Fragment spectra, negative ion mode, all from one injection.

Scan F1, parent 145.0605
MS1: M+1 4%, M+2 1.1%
58.028/51 [C2H4NO- (loss of C3H5NO2)]
72.008/91 [C2H2NO2- (loss of C3H7NO)]
74.023/201 [C2H4NO2- (loss of C3H5NO)]
84.007/46
84.044/218 [C4H6NO- (loss of CH3NO2)]
98.023/42 [C4H4NO2- (loss of CH5NO)]
101.070/117 [C4H9N2O- (loss of CO2)]
102.018/351
102.055/91 [C4H8NO2- (loss of HNCO)]
109.039/262 [C5H5N2O- (loss of 2 H2O)]
125.034/136
127.050/690 [C5H7N2O2- (loss of H2O)]
128.034/406 [C5H6NO3- (loss of NH3)]
145.061/1000 [C5H9N2O3- (precursor)]
What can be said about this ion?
Putatively Glutamine (C5H10N2O3, [M-H]-): N=C(O)CCC(N)C(=O)O Ambiguous: Ala-gly (CC(N)C(=O)NCC(=O)O) fits too. Belongs to Organic acids and derivatives / Carboxylic acids and derivatives. RT = 87 s Energy setting: 30.

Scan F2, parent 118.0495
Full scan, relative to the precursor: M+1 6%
72.008/846 [C2H2NO2- (loss of C2H6O)]
74.023/1000 [C2H4NO2- (loss of C2H4O)]
118.050/434 [C4H8NO3- (precursor)]
What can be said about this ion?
Ion C4H8NO3-, likely [M-H]- of C4H9NO3; structure open. (p = 0.91). RT = 88 s Energy setting: 30.
Structure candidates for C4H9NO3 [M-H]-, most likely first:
- threonine, CC(O)C(N)C(=O)O, p=0.25
- 2,3-dihydroxybutanamide, CC(O)C(O)C(N)=O, p=0.16
- O-methylserine, COCC(N)C(=O)O, p=0.09
- other, p=0.50

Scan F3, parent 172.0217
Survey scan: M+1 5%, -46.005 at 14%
59.012/74 [C2H3O2- (loss of C2H4NNaO3)]
71.012/48
74.023/52 [C2H4NO2- (loss of C2H3NaO3)]
87.007/93 [C3H3O3- (loss of CH4NNaO2)]
88.039/130 [C3H6NO2- (loss of CHNaO3)]
89.023/1000 [C3H5O3- (loss of CH2NNaO2)]
103.039/467 [C4H7O3- (loss of NNaO2)]
104.034/829 [C3H6NO3- (loss of CHNaO2)]
111.080/52
130.086/49
131.081/419
Best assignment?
Ion formula C4H7NNaO5-; adduct and structure open. Another ion of the same compound would help confirm this. (p = 0.90). RT = 91 s Energy setting: 30.

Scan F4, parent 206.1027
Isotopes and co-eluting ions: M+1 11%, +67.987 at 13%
59.012/458 [C2H3O2- (loss of C6H13NO3)]
71.012/214 [C3H3O2- (loss of C5H13NO3)]
73.028/467 [C3H5O2- (loss of C5H11NO3)]
85.008/326
85.028/76 [C4H5O2- (loss of C4H11NO3)]
89.023/73 [C3H5O3- (loss of C5H11NO2)]
101.023/89 [C4H5O3- (loss of C4H11NO2)]
113.023/592 [C5H5O3- (loss of C3H11NO2)]
115.020/369
133.049/67 [C5H9O4- (loss of C3H7NO)]
145.030/223
146.081/958 [C6H12NO3- (loss of C2H4O2)]
157.030/101
161.045/1000 [C6H9O5- (loss of C2H7N)]
Identity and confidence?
Ion formula C8H16NO5-; adduct and structure open. (p = 0.95). RT = 93 s Energy setting: 30.

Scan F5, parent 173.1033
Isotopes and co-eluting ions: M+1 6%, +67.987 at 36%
89.023/100
131.081/1000 [C5H11N2O2- (loss of CH2N2)]
156.077/56 [C6H10N3O2- (loss of NH3)]
173.104/140 [C6H13N4O2- (precursor)]
Best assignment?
Ion formula C6H13N4O2-; adduct and structure open. Class: Carboxylic acids and derivatives. (p = 1.00). RT = 93 s Energy setting: 30.

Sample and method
Source: Mus musculus
Instrument: Thermo Q Exactive Orbitrap
This injection: treatment: unilateral ischemia-reperfusion (UIR); method: negative mode; material: kidney; strain: C57BL/6; time: day 21 after surgery
Dataset: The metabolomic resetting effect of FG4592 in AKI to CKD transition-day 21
